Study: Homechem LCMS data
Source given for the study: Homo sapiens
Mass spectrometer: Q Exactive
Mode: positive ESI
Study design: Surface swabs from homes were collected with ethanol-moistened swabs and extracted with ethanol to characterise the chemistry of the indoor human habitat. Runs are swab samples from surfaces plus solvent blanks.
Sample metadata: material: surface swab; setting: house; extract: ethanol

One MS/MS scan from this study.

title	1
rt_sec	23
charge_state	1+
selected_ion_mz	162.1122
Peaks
  162.1125 (100) C7H16NO3+ (precursor)
  116.1070 (23) C6H14NO+
  103.0389 (18) C4H7O3+
  84.9599 (15)
  102.0914 (6) C5H12NO+
  88.0759 (6) C4H10NO+
  85.0286 (5) C4H5O2+
  118.0651 (4)
  120.0805 (4)
  116.0707 (3) C5H10NO2+
  102.0552 (3) C4H8NO2+
  87.0441 (3) C4H7O2+
  102.9700 (3)
  144.1020 (3) C7H14NO2+
  134.0961 (2)
  98.0601 (2) C5H8NO+
  86.0966 (2) C5H12N+
  144.0655 (2)
$$$$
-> Ion formula C7H16NO3+; adduct and structure open.
